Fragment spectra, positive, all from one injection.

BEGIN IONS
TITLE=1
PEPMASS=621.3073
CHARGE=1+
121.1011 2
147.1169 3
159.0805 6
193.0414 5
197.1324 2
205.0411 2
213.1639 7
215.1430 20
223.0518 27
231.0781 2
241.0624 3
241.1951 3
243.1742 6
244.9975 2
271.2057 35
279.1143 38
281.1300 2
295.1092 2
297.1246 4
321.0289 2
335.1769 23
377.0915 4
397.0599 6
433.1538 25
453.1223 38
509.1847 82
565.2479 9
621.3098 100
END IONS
Ion C33H51O7P2+, likely [M+H]+ of C33H50O7P2; structure open. Estimated probability 0.96. Retention time: 37.9 min.
Ranked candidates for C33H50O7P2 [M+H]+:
- CC(C)(C)c1ccc(OP2OCC3(CO2)COP(=O)(Oc2ccc(C(C)(C)C)cc2C(C)(C)C)OC3)c(C(C)(C)C)c1: 0.30
- CC(C)(C)c1ccc(OP2(=O)OCC3(CO2)COP(=O)(c2ccc(C(C)(C)C)cc2C(C)(C)C)OC3)c(C(C)(C)C)c1 (in silico): 0.04
- other: 0.66
Annotated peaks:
- 621.3098 = precursor
- 565.2479 = C29H43O7P2+ (C4H8 lost)
- 509.1847 = C25H35O7P2+ (C8H16 lost)
- 453.1223 = C21H27O7P2+ (C12H24 lost)
- 433.1538 = C19H31O7P2+ (C14H20 lost)
- 397.0599 = C17H19O7P2+
- 377.0915 = C15H23O7P2+
- 335.1769 = C19H28O3P+
- 297.1246 = C15H22O4P+
- 279.1143 = C15H20O3P+
- 271.2057 = C19H27O+
- 243.1742 = C17H23O+
- 223.0518 = C11H12O3P+
- 215.1430 = C15H19O+
- 213.1639 = C16H21+
- 159.0805 = C11H11O+

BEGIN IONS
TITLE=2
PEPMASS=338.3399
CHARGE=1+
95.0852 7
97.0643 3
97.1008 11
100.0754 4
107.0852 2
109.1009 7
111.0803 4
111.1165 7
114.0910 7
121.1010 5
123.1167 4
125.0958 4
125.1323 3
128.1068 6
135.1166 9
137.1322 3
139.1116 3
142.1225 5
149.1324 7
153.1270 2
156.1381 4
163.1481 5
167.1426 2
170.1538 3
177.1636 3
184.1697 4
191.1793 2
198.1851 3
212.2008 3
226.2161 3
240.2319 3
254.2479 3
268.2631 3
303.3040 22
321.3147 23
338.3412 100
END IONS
Lipid FA 22:1 amide (C22H43NO, [M+H]+), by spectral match. Retention time: 38.5 min.
Annotated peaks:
- 338.3412 = precursor
- 321.3147 = C22H41O+ (NH3 lost)
- 303.3040 = C22H39+ (H2O + NH3 lost)
- 268.2631 = C17H34NO+ (C5H10 lost)
- 254.2479 = C16H32NO+ (C6H12 lost)
- 240.2319 = C15H30NO+ (C7H14 lost)
- 226.2161 = C14H28NO+ (C8H16 lost)
- 212.2008 = C13H26NO+ (C9H18 lost)
- 198.1851 = C12H24NO+ (C10H20 lost)
- 184.1697 = C11H22NO+ (C11H22 lost)
- 177.1636 = C13H21+ (C9H23NO lost)
- 170.1538 = C10H20NO+ (C12H24 lost)
- 163.1481 = C12H19+ (C10H25NO lost)
- 156.1381 = C9H18NO+ (C13H26 lost)
- 153.1270 = C10H17O+ (C12H27N lost)
- 149.1324 = C11H17+ (C11H27NO lost)
- 142.1225 = C8H16NO+ (C14H28 lost)
- 139.1116 = C9H15O+ (C13H29N lost)
- 137.1322 = C10H17+
- 135.1166 = C10H15+
- 128.1068 = C7H14NO+
- 125.1323 = C9H17+
- 125.0958 = C8H13O+
- 123.1167 = C9H15+
- 121.1010 = C9H13+
- 114.0910 = C6H12NO+
- 111.1165 = C8H15+
- 111.0803 = C7H11O+
- 109.1009 = C8H13+
- 107.0852 = C8H11+
- 100.0754 = C5H10NO+
- 97.1008 = C7H13+
- 97.0643 = C6H9O+
- 95.0852 = C7H11+

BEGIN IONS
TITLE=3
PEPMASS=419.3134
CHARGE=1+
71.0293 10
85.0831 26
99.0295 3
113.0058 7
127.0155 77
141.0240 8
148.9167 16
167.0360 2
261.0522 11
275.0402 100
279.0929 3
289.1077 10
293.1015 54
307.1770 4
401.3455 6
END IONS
No annotation. Retention time: 38.9 min.

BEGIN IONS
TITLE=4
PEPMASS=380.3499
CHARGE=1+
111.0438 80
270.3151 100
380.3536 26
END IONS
Ion C24H46NO2+, likely [M+H]+ of C24H45NO2; structure open. Estimated probability 0.92. Retention time: 39.7 min.
Ranked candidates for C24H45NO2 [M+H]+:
- CCCCCCCCCCCCCCCCCCNCc1ccc(CO)o1 (in silico): 0.23
- other: 0.77
Annotated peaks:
- 380.3536 = precursor
- 270.3151 = C18H40N+ (C6H6O2 lost)
- 111.0438 = C6H7O2+

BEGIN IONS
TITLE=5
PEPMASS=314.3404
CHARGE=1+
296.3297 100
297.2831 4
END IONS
Ion formula C20H44NO+; adduct and structure open. Estimated probability 0.99. Retention time: 41.1 min.
Ranked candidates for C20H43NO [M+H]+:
- Paecilaminol, CCC(C)CC(C)CCCCCCCCCCC(O)C(C)N: 0.21
- other: 0.79
Annotated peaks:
- 296.3297 = C20H42N+ (H2O lost)

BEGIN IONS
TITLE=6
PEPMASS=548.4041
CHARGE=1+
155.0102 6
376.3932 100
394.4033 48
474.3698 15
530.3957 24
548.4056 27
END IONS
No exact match. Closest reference: LPE O-18:2 ([M+H]+ 464.3136), shifted by +84.0939 (+C6H12). Ion C29H59NO6P+, neutral C29H58NO6P. Most simply C6H12 more (longer chain), position undetermined. The scaffold is a hypothesis. Retention time: 41.1 min.
Annotated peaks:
- 548.4056 = precursor
- 474.3698 = C26H53NO4P+ (C3H6O2 lost)
- 394.4033 = C26H52NO+ (C3H7O5P lost)
- 376.3932 = C26H50N+ (C3H9O6P lost)
- 155.0102 = C3H8O5P+

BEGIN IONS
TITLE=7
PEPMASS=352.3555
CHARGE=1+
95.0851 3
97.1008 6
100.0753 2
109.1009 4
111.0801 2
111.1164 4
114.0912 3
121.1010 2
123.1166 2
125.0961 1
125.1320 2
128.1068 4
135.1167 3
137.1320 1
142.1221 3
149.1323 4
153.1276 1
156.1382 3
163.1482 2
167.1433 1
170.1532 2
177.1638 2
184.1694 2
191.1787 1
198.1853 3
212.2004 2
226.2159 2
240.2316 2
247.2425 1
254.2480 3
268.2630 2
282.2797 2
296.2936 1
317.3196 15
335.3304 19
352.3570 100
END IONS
Ion C23H46NO+, likely [M+H]+ of C23H45NO; structure open. Likely class: Fatty Acyls. Estimated probability 0.97. Retention time: 42.5 min.
Annotated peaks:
- 352.3570 = precursor
- 335.3304 = C23H43O+ (NH3 lost)
- 317.3196 = C23H41+ (H2O + NH3 lost)
- 296.2936 = C19H38NO+ (C4H8 lost)
- 282.2797 = C18H36NO+ (C5H10 lost)
- 268.2630 = C17H34NO+ (C6H12 lost)
- 254.2480 = C16H32NO+ (C7H14 lost)
- 240.2316 = C15H30NO+ (C8H16 lost)
- 226.2159 = C14H28NO+ (C9H18 lost)
- 212.2004 = C13H26NO+ (C10H20 lost)
- 198.1853 = C12H24NO+ (C11H22 lost)
- 191.1787 = C14H23+ (C9H23NO lost)
- 184.1694 = C11H22NO+ (C12H24 lost)
- 177.1638 = C13H21+ (C10H25NO lost)
- 170.1532 = C10H20NO+ (C13H26 lost)
- 167.1433 = C11H19O+ (C12H27N lost)
- 163.1482 = C12H19+ (C11H27NO lost)
- 156.1382 = C9H18NO+ (C14H28 lost)
- 153.1276 = C10H17O+ (C13H29N lost)
- 149.1323 = C11H17+
- 142.1221 = C8H16NO+
- 137.1320 = C10H17+
- 135.1167 = C10H15+
- 128.1068 = C7H14NO+
- 125.1320 = C9H17+
- 125.0961 = C8H13O+
- 123.1166 = C9H15+
- 121.1010 = C9H13+
- 114.0912 = C6H12NO+
- 111.1164 = C8H15+
- 111.0801 = C7H11O+
- 109.1009 = C8H13+
- 100.0753 = C5H10NO+
- 97.1008 = C7H13+
- 95.0851 = C7H11+

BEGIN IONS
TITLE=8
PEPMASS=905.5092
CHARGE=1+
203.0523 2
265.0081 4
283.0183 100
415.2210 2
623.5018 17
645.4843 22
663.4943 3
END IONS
Lipid PI 38:6 (C47H79O13P, [M+Na]+); chains and positions are not fixed. Estimated probability 0.98. Retention time: 43.4 min.
Annotated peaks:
- 283.0183 = C6H13NaO9P+
- 265.0081 = C6H11NaO8P+

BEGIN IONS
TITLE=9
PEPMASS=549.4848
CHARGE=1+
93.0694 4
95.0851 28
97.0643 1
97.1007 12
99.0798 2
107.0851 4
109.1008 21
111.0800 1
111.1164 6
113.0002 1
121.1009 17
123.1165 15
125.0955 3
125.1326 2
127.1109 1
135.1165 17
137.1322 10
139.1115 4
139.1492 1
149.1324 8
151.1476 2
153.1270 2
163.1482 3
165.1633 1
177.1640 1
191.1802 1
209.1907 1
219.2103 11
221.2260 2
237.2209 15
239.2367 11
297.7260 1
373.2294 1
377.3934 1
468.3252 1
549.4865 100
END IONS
Ion C35H65O4+, likely [M+H-H2O]+ of C35H66O5; structure open. Estimated probability 0.92. Retention time: 43.6 min.
Annotated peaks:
- 549.4865 = precursor
- 239.2367 = C16H31O+
- 237.2209 = C16H29O+
- 221.2260 = C16H29+
- 219.2103 = C16H27+
- 177.1640 = C13H21+
- 163.1482 = C12H19+
- 153.1270 = C10H17O+
- 151.1476 = C11H19+
- 149.1324 = C11H17+
- 139.1115 = C9H15O+
- 137.1322 = C10H17+
- 135.1165 = C10H15+
- 125.1326 = C9H17+
- 125.0955 = C8H13O+
- 123.1165 = C9H15+
- 121.1009 = C9H13+
- 111.1164 = C8H15+
- 111.0800 = C7H11O+
- 109.1008 = C8H13+
- 107.0851 = C8H11+
- 99.0798 = C6H11O+
- 97.1007 = C7H13+
- 97.0643 = C6H9O+
- 95.0851 = C7H11+
- 93.0694 = C7H9+

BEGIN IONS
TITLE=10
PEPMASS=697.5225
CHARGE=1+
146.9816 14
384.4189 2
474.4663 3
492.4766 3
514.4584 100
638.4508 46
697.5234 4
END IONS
Lipid SM 32:1;O2 (C37H75N2O6P, [M+Na]+); chains and positions are not fixed. Estimated probability 0.97. Retention time: 44.3 min.
Annotated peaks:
- 697.5234 = precursor
- 638.4508 = C34H66NNaO6P+ (C3H9N lost)
- 514.4584 = C32H61NNaO2+ (C5H14NO4P lost)
- 146.9816 = C2H5NaO4P+

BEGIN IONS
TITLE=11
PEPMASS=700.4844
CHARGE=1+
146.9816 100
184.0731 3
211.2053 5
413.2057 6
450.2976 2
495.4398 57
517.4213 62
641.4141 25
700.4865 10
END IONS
Level 3: C36H72NO8P | [M+Na]+ | PC 28:0 or isomer. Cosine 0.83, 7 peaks. Retention time: 45.2 min.
Annotated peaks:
- 700.4865 = precursor
- 641.4141 = C33H63NaO8P+ (C3H9N lost)
- 517.4213 = C31H58NaO4+ (C5H14NO4P lost)
- 450.2976 = C22H45NO6P+
- 413.2057 = C19H35NaO6P+
- 211.2053 = C14H27O+
- 146.9816 = C2H5NaO4P+

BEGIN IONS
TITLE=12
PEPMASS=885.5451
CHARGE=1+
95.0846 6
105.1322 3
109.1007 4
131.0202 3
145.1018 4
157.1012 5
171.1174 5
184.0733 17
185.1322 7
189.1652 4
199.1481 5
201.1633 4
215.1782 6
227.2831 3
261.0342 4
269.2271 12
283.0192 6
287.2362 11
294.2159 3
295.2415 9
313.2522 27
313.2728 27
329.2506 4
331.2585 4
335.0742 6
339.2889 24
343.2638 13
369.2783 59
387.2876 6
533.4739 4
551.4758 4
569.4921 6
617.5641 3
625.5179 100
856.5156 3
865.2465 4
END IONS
Ion C47H82O13P+, likely [M+H]+ of C47H81O13P; structure open. Estimated probability 0.96. Retention time: 45.5 min.
Annotated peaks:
- 569.4921 = C38H65O3+
- 387.2876 = C25H39O3+
- 369.2783 = C25H37O2+
- 343.2638 = C23H35O2+
- 339.2889 = C21H39O3+
- 313.2728 = C19H37O3+
- 313.2522 = C22H33O+
- 295.2415 = C22H31+
- 287.2362 = C20H31O+
- 269.2271 = C20H29+
- 215.1782 = C16H23+
- 199.1481 = C15H19+
- 185.1322 = C14H17+
- 184.0733 = C9H12O4+•
- 171.1174 = C13H15+
- 157.1012 = C12H13+
- 95.0846 = C7H11+

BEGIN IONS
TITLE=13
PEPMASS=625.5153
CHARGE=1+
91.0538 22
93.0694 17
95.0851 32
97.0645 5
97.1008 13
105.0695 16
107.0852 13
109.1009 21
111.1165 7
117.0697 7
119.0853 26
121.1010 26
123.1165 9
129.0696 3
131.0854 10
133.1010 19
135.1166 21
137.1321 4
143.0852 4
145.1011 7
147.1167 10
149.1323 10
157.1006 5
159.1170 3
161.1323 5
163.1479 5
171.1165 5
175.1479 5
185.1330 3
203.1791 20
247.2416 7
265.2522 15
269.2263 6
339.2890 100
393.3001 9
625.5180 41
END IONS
Ion C41H69O4+, likely [M+H-H2O]+ of C41H70O5; structure open. Estimated probability 0.98. Retention time: 46.3 min.
Annotated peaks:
- 625.5180 = precursor
- 393.3001 = C24H41O4+
- 339.2890 = C21H39O3+
- 269.2263 = C20H29+
- 265.2522 = C18H33O+
- 247.2416 = C18H31+
- 203.1791 = C15H23+
- 175.1479 = C13H19+
- 171.1165 = C13H15+
- 163.1479 = C12H19+
- 161.1323 = C12H17+
- 157.1006 = C12H13+
- 149.1323 = C11H17+
- 147.1167 = C11H15+
- 145.1011 = C11H13+
- 135.1166 = C10H15+
- 133.1010 = C10H13+
- 131.0854 = C10H11+
- 123.1165 = C9H15+
- 121.1010 = C9H13+
- 119.0853 = C9H11+
- 117.0697 = C9H9+
- 111.1165 = C8H15+
- 109.1009 = C8H13+
- 107.0852 = C8H11+
- 105.0695 = C8H9+
- 97.1008 = C7H13+
- 97.0645 = C6H9O+
- 95.0851 = C7H11+
- 93.0694 = C7H9+
- 91.0538 = C7H7+

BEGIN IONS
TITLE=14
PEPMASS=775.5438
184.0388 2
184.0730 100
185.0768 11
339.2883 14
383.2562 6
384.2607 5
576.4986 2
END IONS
Not annotated. Retention time: 47.9 min.

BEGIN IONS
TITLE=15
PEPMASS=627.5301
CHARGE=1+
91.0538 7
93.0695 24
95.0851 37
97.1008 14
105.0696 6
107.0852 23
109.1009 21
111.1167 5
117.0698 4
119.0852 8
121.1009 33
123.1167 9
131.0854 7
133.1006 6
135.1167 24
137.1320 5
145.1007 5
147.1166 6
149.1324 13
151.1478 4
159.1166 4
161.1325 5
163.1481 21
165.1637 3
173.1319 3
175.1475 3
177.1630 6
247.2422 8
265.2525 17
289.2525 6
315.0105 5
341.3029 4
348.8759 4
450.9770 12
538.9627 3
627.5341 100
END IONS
Ion C41H71O4+, likely [M+H-H2O]+ of C41H72O5; structure open. Estimated probability 0.98. Retention time: 48.1 min.
Annotated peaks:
- 627.5341 = precursor
- 289.2525 = C20H33O+
- 265.2525 = C18H33O+
- 247.2422 = C18H31+
- 177.1630 = C13H21+
- 175.1475 = C13H19+
- 173.1319 = C13H17+
- 165.1637 = C12H21+
- 163.1481 = C12H19+
- 161.1325 = C12H17+
- 159.1166 = C12H15+
- 151.1478 = C11H19+
- 149.1324 = C11H17+
- 147.1166 = C11H15+
- 145.1007 = C11H13+
- 137.1320 = C10H17+
- 135.1167 = C10H15+
- 133.1006 = C10H13+
- 131.0854 = C10H11+
- 123.1167 = C9H15+
- 121.1009 = C9H13+
- 119.0852 = C9H11+
- 117.0698 = C9H9+
- 111.1167 = C8H15+
- 109.1009 = C8H13+
- 107.0852 = C8H11+
- 105.0696 = C8H9+
- 97.1008 = C7H13+
- 95.0851 = C7H11+
- 93.0695 = C7H9+
- 91.0538 = C7H7+

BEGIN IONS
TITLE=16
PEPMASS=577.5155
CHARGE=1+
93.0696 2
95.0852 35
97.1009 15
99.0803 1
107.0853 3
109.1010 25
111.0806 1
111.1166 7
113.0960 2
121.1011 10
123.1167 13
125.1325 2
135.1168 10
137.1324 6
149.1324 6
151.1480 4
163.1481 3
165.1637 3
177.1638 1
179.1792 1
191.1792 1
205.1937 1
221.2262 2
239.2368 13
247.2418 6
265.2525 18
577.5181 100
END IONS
Ion formula C37H69O4+; adduct and structure open. Estimated probability 1.00. Retention time: 48.5 min.
Annotated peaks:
- 577.5181 = precursor
- 265.2525 = C18H33O+
- 247.2418 = C18H31+
- 239.2368 = C16H31O+
- 221.2262 = C16H29+
- 165.1637 = C12H21+
- 163.1481 = C12H19+
- 151.1480 = C11H19+
- 149.1324 = C11H17+
- 137.1324 = C10H17+
- 135.1168 = C10H15+
- 125.1325 = C9H17+
- 123.1167 = C9H15+
- 121.1011 = C9H13+
- 113.0960 = C7H13O+
- 111.1166 = C8H15+
- 109.1010 = C8H13+
- 107.0853 = C8H11+
- 99.0803 = C6H11O+
- 97.1009 = C7H13+
- 95.0852 = C7H11+
- 93.0696 = C7H9+

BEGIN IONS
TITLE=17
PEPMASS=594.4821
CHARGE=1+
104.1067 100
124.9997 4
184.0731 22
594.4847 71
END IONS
Ion formula C32H69NO6P+; adduct and structure open. Estimated probability 1.00. Retention time: 49.1 min.
Annotated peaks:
- 594.4847 = precursor
- 184.0731 = C5H15NO4P+
- 104.1067 = C5H14NO+

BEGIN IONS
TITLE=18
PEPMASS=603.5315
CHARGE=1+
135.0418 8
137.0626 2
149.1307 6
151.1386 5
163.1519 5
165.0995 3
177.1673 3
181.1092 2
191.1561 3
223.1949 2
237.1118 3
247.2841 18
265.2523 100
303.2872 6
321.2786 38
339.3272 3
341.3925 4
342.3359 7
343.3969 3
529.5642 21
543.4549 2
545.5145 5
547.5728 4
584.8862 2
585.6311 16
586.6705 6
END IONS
Ion formula C39H71O4+; adduct and structure open. Estimated probability 0.98. Retention time: 49.3 min.
Annotated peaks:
- 321.2786 = C21H37O2+
- 265.2523 = C18H33O+

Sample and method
Species: Homo sapiens
Acquired on: LTQ Orbitrap Velos
Preparation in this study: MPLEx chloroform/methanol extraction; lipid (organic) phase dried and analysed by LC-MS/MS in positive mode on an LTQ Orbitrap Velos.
Time: 18 hours
Material: Calu-3 2B4 cells
Method: lipidomics, positive mode
Treatment: mock infection
Dataset: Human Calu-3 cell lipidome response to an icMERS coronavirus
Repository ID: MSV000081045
